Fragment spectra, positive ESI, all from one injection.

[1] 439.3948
LARGE (above 33% of base peak) at m/z 109.1022 [C8H13+],121.1010 [C9H13+],123.1182 [C9H15+],135.1166 [C10H15+],147.1157,149.1324 [C11H17+],161.1344,163.1488 [C12H19+],175.1504,439.3934 [C31H51O+ (precursor)].
What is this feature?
Ion formula C31H51O+; adduct and structure open. Class: Prenol lipids. tR 10.3 min.

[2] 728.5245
LARGE (above 33% of base peak) at m/z 184.0737 [C5H15NO4P+],585.4894 [C38H65O4+].
MEDIUM (8-33%) at m/z 586.4932,728.5248 [C40H75NO8P+ (precursor)].
SMALL (below 8%) at m/z 121.1002,125.0009,135.1181,185.0773,251.2369,587.4965.
Annotation?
Lipid: PC 32:3 (C40H74NO8P, [M+H]+). tR 10.3 min.

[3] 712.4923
LARGE (above 33% of base peak) at m/z 571.4733 [C37H63O4+],572.4774.
MEDIUM (8-33%) at m/z 335.2607 [C21H35O3+],339.2932 [C24H37N+•],536.5049 [C34H66NO3+],573.4802.
SMALL (below 8%) at m/z 121.1017 [C9H13+],135.1161,304.2665,554.5156 [C34H68NO4+].
What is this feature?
Level 3: PE 34:4 | C39H70NO8P | [M+H]+. tR 10.2 min.

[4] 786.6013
LARGE (above 33% of base peak) at m/z 184.0735 [C5H15NO4P+].
MEDIUM (8-33%) at m/z 786.6013 [C44H85NO8P+ (precursor)].
SMALL (below 8%) at m/z 124.9995,185.0774,186.0777,335.2580,597.4884,598.4929,729.4483,783.4828.
Annotation?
PC 36:2, C44H84NO8P, [M+H]+; phosphatidylcholine by its class-specific fragments. Only the total of carbons and double bonds is known. tR 10.2 min.

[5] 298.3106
LARGE (above 33% of base peak) at m/z 256.2642 [C16H34NO+ (C3H6 lost)],298.3111 [C19H40NO+ (precursor)].
MEDIUM (8-33%) at m/z 257.2664.
SMALL (below 8%) at m/z 83.0859,84.0819,102.0920 [C5H12NO+],130.1203,256.2091,258.2696,280.2997.
What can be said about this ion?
Likely formula C19H39NO ([M+H]+, ion C19H40NO+). tR 9.3 min.

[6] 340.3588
LARGE (above 33% of base peak) at m/z 340.3586 [C22H46NO+ (precursor)].
MEDIUM (8-33%) at m/z 88.0766 [C4H10NO+].
SMALL (below 8%) at m/z 270.3163 [C18H40N+ (C4H6O lost)],338.3436.
Annotation?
Likely formula C22H45NO ([M+H]+, ion C22H46NO+). tR 10.0 min.
Candidates for C22H45NO [M+H]+, with the chance of each: 0.11 N-octadecylbutanamide, CCCCCCCCCCCCCCCCCCNC(=O)CCC; 0.06 4-octadecylmorpholine, CCCCCCCCCCCCCCCCCCN1CCOCC1; 0.03 2-methyl-N-octadecylpropanamide, CCCCCCCCCCCCCCCCCCNC(=O)C(C)C; 0.80 none of these

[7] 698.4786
LARGE (above 33% of base peak) at m/z 557.4587 [C36H61O4+],558.4623.
MEDIUM (8-33%) at m/z 121.1018 [C9H13+],335.2593 [C21H35O3+],559.4661.
SMALL (below 8%) at m/z 135.1165 [C10H15+],184.0736,205.1953 [C15H25+],304.2649 [C20H34NO+],336.2642.
Which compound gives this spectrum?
PE 33:4, C38H68NO8P, [M+H]+; phosphatidylethanolamine by its class-specific fragments. tR 9.9 min.

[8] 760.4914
LARGE (above 33% of base peak) at m/z 164.0089 [C2H8NNaO4P+],184.0742,597.4899,619.4724,760.4916 [C41H72NNaO8P+ (precursor)].
MEDIUM (8-33%) at m/z 120.9665,598.4952,620.4747,717.4497 [C39H67NaO8P+ (C2H5N lost)],718.4539.
What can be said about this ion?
Ion formula C41H72NNaO8P+; adduct and structure open. Class: Glycerophospholipids. tR 10.1 min.

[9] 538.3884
LARGE (above 33% of base peak) at m/z 397.3697 [C25H49O3+].
MEDIUM (8-33%) at m/z 366.3749 [C24H48NO+],398.3721.
SMALL (below 8%) at m/z 109.0999,155.0101,216.0656,367.3765,399.3752,536.3225,536.5876.
Best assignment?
lysophosphatidylethanolamine; LPE 22:0; C27H56NO7P; [M+H]+. tR 8.9 min.

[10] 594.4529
LARGE (above 33% of base peak) at m/z 184.0738 [C5H15NO4P+],594.4509 [C31H65NO7P+ (precursor)].
MEDIUM (8-33%) at m/z 104.1063,185.0772,411.3857 [C26H51O3+],576.4410 [C31H63NO6P+ (H2O lost)].
SMALL (below 8%) at m/z 86.0978,258.1102 [C8H21NO6P+],412.3918,577.4448.
Identity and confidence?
LPC 23:0, C31H64NO7P, [M+H]+; lysophosphatidylcholine by its class-specific fragments. tR 9.5 min.

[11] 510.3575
LARGE (above 33% of base peak) at m/z 369.3379 [C23H45O3+].
MEDIUM (8-33%) at m/z 338.3433 [C22H44NO+],370.3402.
SMALL (below 8%) at m/z 95.0876,155.0095,295.3051,339.3465,371.3385.
Best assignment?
Lipid: LPE 20:0 (C25H52NO7P, [M+H]+). tR 8.2 min.

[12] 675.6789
LARGE (above 33% of base peak) at m/z 338.3433 [C22H44NO+].
MEDIUM (8-33%) at m/z 303.3057 [C22H39+],321.3170 [C22H41O+],339.3465.
SMALL (below 8%) at m/z 111.1178 [C8H15+],135.1172 [C10H15+],142.1227,149.1330,170.1552,322.3208.
Identity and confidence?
Ion formula C44H87N2O2+; adduct and structure open. Class: Fatty Acyls. tR 9.8 min.

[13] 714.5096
LARGE (above 33% of base peak) at m/z 573.4906 [C37H65O4+],574.4933.
MEDIUM (8-33%) at m/z 575.4955.
SMALL (below 8%) at m/z 184.0750,237.2231 [C16H29O+],280.2646 [C18H34NO+],311.2632,337.2740 [C21H37O3+],711.4333,712.4334.
Annotation?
Ion formula C39H73NO8P+; adduct and structure open. Class: Glycerophospholipids. tR 10.5 min.

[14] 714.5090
LARGE (above 33% of base peak) at m/z 573.4880 [C37H65O4+],574.4940.
MEDIUM (8-33%) at m/z 302.2486 [C20H32NO+],304.2634 [C20H34NO+],313.2767,317.2455,575.5054 [C37H67O4+].
SMALL (below 8%) at m/z 184.0724,239.2383 [C16H31O+],711.4372.
Which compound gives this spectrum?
Ion formula C39H73NO8P+; adduct and structure open. Class: Glycerophospholipids. tR 9.5 min.

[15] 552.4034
LARGE (above 33% of base peak) at m/z 411.3854 [C26H51O3+].
MEDIUM (8-33%) at m/z 380.3890 [C25H50NO+],412.3889.
SMALL (below 8%) at m/z 173.0207,216.0692,381.3966,413.3872,491.3489,549.3803,550.6286.
What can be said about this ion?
Level 3: LPE 23:0 | C28H58NO7P | [M+H]+. tR 9.2 min.

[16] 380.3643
LARGE (above 33% of base peak) at m/z 380.3654 [C23H46N3O+ (precursor)].
MEDIUM (8-33%) at m/z 320.3311 [C22H42N+ (CH4N2O lost)],363.3371 [C23H43N2O+ (NH3 lost)].
SMALL (below 8%) at m/z 321.3088,345.3311,364.3416.
Which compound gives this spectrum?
Ion formula C23H46N3O+; adduct and structure open. tR 8.1 min.

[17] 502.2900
LARGE (above 33% of base peak) at m/z 459.2496 [C21H41NaO7P+ (C2H5N lost)],460.2499.
MEDIUM (8-33%) at m/z 195.0037 [C3H9NaO6P+],313.2745 [C19H37O3+],339.2897,441.2405 [C21H39NaO6P+ (C2H7NO lost)],475.2132,502.2957 [C23H46NNaO7P+ (precursor)].
SMALL (below 8%) at m/z 340.2995,379.2849 [C21H40NaO4+].
Which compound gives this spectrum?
Likely formula C23H46NO7P ([M+Na]+, ion C23H46NNaO7P+). tR 7.2 min.

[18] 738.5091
LARGE (above 33% of base peak) at m/z 184.0739 [C5H15NO4P+],597.4918 [C39H65O4+],598.4918.
MEDIUM (8-33%) at m/z 304.2654 [C20H34NO+],306.2795 [C20H36NO+],337.2750 [C21H37O3+],595.4783,599.4996,735.4536,736.4968.
Identity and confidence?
Ion formula C41H73NO8P+; adduct and structure open. Class: Glycerophospholipids. tR 10.7 min.

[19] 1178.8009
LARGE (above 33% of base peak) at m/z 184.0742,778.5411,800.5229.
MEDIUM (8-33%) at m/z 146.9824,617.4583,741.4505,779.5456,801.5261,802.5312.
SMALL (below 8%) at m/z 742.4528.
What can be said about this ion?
Not annotated. tR 9.9 min.

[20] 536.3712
LARGE (above 33% of base peak) at m/z 184.0739 [C5H15NO4P+].
MEDIUM (8-33%) at m/z 104.1084,125.0002 [C2H6O4P+],536.3715 [C27H55NO7P+ (precursor)].
SMALL (below 8%) at m/z 86.0965 [C5H12N+],185.0729,258.1090,353.3088,467.2111,518.3651.
Identity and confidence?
[M+H]+ of LPC 19:1, C27H54NO7P (rule-based lipid annotation). The chain is known only by its carbons and double bonds. tR 7.5 min.

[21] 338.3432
LARGE (above 33% of base peak) at m/z 83.0865 [C6H11+],97.1020 [C7H13+],100.0766 [C5H10NO+],109.1017 [C8H13+],111.0812 [C7H11O+],114.0921 [C6H12NO+],121.1019 [C9H13+],135.1174 [C10H15+],149.1335 [C11H17+],338.3432 [C22H44NO+ (precursor)].
What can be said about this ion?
Ion formula C22H44NO+; adduct and structure open. Class: Fatty Acyls. tR 9.8 min.

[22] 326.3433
LARGE (above 33% of base peak) at m/z 284.2961 [C18H38NO+ (C3H6 lost)],326.3441 [C21H44NO+ (precursor)].
MEDIUM (8-33%) at m/z 285.3019,324.3268.
SMALL (below 8%) at m/z 74.0613 [C3H8NO+],286.3049.
Annotation?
Ion formula C21H44NO+; adduct and structure open. tR 9.8 min.
Candidates for C21H43NO [M+H]+, with the chance of each: 0.33 N-propyloctadecanamide, CCCCCCCCCCCCCCCCCC(=O)NCCC; 0.67 none of these

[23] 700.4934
LARGE (above 33% of base peak) at m/z 559.4742 [C36H63O4+],560.4781.
MEDIUM (8-33%) at m/z 262.2547 [C18H32N+].
SMALL (below 8%) at m/z 121.1020,184.0736,225.2213 [C15H29O+],263.2569,304.2647,335.2614,561.4794.
What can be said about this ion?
Fragments are those of a phosphatidylethanolamine. Mass fits PE 33:3, C38H70NO8P, as [M+H]+. tR 10.2 min.

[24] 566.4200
LARGE (above 33% of base peak) at m/z 184.0752,566.4178 [C29H61NO7P+ (precursor)].
MEDIUM (8-33%) at m/z 104.1075 [C5H14NO+],125.0035,282.2771,467.3775.
SMALL (below 8%) at m/z 185.0772,327.3380,383.3501,548.4088 [C29H59NO6P+ (H2O lost)].
Annotation?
[M+H]+ of LPC 21:0, C29H60NO7P (rule-based lipid annotation). tR 8.7 min.

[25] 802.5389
LARGE (above 33% of base peak) at m/z 146.9825 [C2H5NaO4P+],619.4719,620.4760,743.4651 [C41H69NaO8P+ (C3H9N lost)],802.5389 [C44H78NNaO8P+ (precursor)].
MEDIUM (8-33%) at m/z 184.0741,597.4899,598.4941,744.4697,745.4716.
Best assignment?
Ion formula C44H78NNaO8P+; adduct and structure open. Class: Glycerophospholipids. tR 10.4 min.

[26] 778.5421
LARGE (above 33% of base peak) at m/z 184.0744 [C5H15NO4P+].
MEDIUM (8-33%) at m/z 185.0775,778.5416 [C44H77NO8P+ (precursor)].
SMALL (below 8%) at m/z 86.0976,125.0004,186.0788,518.3274.
What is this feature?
Fragments are those of a phosphatidylcholine. Mass fits PC 36:6, C44H76NO8P, as [M+H]+. Sum composition; the individual chains are not resolved. tR 9.9 min.

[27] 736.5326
LARGE (above 33% of base peak) at m/z 736.5365 [C42H75NO7P+ (precursor)].
MEDIUM (8-33%) at m/z 184.0736 [C5H15NO4P+],595.4752 [C39H63O4+].
SMALL (below 8%) at m/z 108.0862,115.0759 [C6H11O2+],157.1270,175.1333 [C9H19O3+],335.2581 [C21H35O3+],596.4772,597.4904.
Identity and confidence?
[M+H]+ of PC O-34:6, C42H74NO7P (rule-based lipid annotation). tR 10.0 min.

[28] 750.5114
LARGE (above 33% of base peak) at m/z 184.0736 [C5H15NO4P+].
MEDIUM (8-33%) at m/z 185.0800,275.2030,535.4395 [C33H59O5+],585.4120,613.4900,614.4868 [C39H67O3P+•],615.5046,633.5079,750.5135 [C42H73NO8P+ (precursor)].
Best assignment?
Fragments are those of a phosphatidylcholine. Mass fits PC 34:6, C42H72NO8P, as [M+H]+. tR 9.4 min.

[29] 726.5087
LARGE (above 33% of base peak) at m/z 184.0740 [C5H15NO4P+],585.4890 [C38H65O4+],586.4938.
MEDIUM (8-33%) at m/z 587.4959.
SMALL (below 8%) at m/z 109.1017,185.0765,251.2395,304.2655,325.2706,335.2611.
Annotation?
Ion formula C40H73NO8P+; adduct and structure open. tR 10.6 min.

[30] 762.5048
LARGE (above 33% of base peak) at m/z 120.9667,164.0093 [C2H8NNaO4P+],184.0738,599.5060,621.4878,622.4893,719.4633 [C39H69NaO8P+ (C2H5N lost)],762.5063 [C41H74NNaO8P+ (precursor)].
MEDIUM (8-33%) at m/z 600.5093,720.4676.
What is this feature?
Ion formula C41H74NNaO8P+; adduct and structure open. tR 10.8 min.

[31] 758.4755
LARGE (above 33% of base peak) at m/z 164.0094 [C2H8NNaO4P+],184.0738.
MEDIUM (8-33%) at m/z 120.9665,595.4732,596.4771,617.4563,618.4598,715.4328 [C39H65NaO8P+ (C2H5N lost)],716.4346,758.4741 [C41H70NNaO8P+ (precursor)].
What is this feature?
Ion formula C41H70NNaO8P+; adduct and structure open. Class: Glycerophospholipids. tR 9.7 min.

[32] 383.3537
LARGE (above 33% of base peak) at m/z 109.1018 [C8H13+].
MEDIUM (8-33%) at m/z 110.1038.
SMALL (below 8%) at m/z 67.0542,81.0711 [C6H9+],95.0841,200.2401.
What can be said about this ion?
Likely formula C24H46O3 ([M+H]+, ion C24H47O3+). tR 9.2 min.

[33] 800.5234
LARGE (above 33% of base peak) at m/z 146.9824 [C2H5NaO4P+],184.0742,617.4565,741.4507 [C41H67NaO8P+ (C3H9N lost)],800.5234 [C44H76NNaO8P+ (precursor)].
MEDIUM (8-33%) at m/z 595.4753 [C39H63O4+],596.4792,618.4602,742.4532,798.5679.
Which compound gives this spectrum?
Ion formula C44H76NNaO8P+; adduct and structure open. Class: Glycerophospholipids. tR 9.8 min.

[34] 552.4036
LARGE (above 33% of base peak) at m/z 184.0743 [C5H15NO4P+],552.4054 [C28H59NO7P+ (precursor)].
MEDIUM (8-33%) at m/z 104.1076 [C5H14NO+].
SMALL (below 8%) at m/z 86.0995,125.0004,185.0753,258.1107,369.3383 [C23H45O3+],534.3928 [C28H57NO6P+ (H2O lost)],535.3962.
Best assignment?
Lipid: LPC 20:0 (C28H58NO7P, [M+H]+). The spectrum gives chain length, not branching or attachment site. tR 8.3 min.

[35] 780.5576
LARGE (above 33% of base peak) at m/z 184.0744 [C5H15NO4P+].
MEDIUM (8-33%) at m/z 185.0774,780.5568 [C44H79NO8P+ (precursor)].
SMALL (below 8%) at m/z 86.0974,125.0003,186.0790.
What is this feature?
phosphatidylcholine; PC 36:5; C44H78NO8P; [M+H]+. tR 10.4 min.

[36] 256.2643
LARGE (above 33% of base peak) at m/z 256.2640 [C16H34NO+ (precursor)].
MEDIUM (8-33%) at m/z 84.0818 [C5H10N+],238.2538 [C16H32N+ (H2O lost)].
SMALL (below 8%) at m/z 70.0669,83.0859 [C6H11+],95.0862 [C7H11+],97.1014 [C7H13+],98.0978 [C6H12N+],112.1121 [C7H14N+],239.2560.
What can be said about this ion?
Ion formula C16H34NO+; adduct and structure open. tR 9.3 min.

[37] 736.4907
LARGE (above 33% of base peak) at m/z 184.0734 [C5H15NO4P+],595.4730 [C39H63O4+].
MEDIUM (8-33%) at m/z 185.0760,304.2637 [C20H34NO+],521.4235 [C32H57O5+],522.4253,596.4761,601.4799.
SMALL (below 8%) at m/z 305.2711 [C17H37O4+],561.4595.
What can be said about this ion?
Ion formula C41H71NO8P+; adduct and structure open. tR 8.9 min.

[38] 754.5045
LARGE (above 33% of base peak) at m/z 595.4757 [C39H63O4+],596.4780.
MEDIUM (8-33%) at m/z 184.0735 [C5H15NO4P+],315.2332 [C21H31O2+],597.4832.
SMALL (below 8%) at m/z 121.1013,261.2221 [C18H29O+],304.2632 [C20H34NO+],317.2433,752.5330.
Annotation?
Ion formula C41H73NO9P+; adduct and structure open. Class: Glycerophospholipids. tR 8.8 min.

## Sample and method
Source given for the study: food metagenome
Acquired on: maXis
Sample metadata: food category: food_source_plant; material: Beans_dry_cooked_NS_as_to_type_and_as_to_fat_added_in_cooking; setting: solid material, frozen; extract: ethanol-water (19:1); method: C18 reverse phase UHPLC, ESI positive, Bruker maXis impact HD
Data set: GFOP - Food - Beverage - Data set 1
Keywords: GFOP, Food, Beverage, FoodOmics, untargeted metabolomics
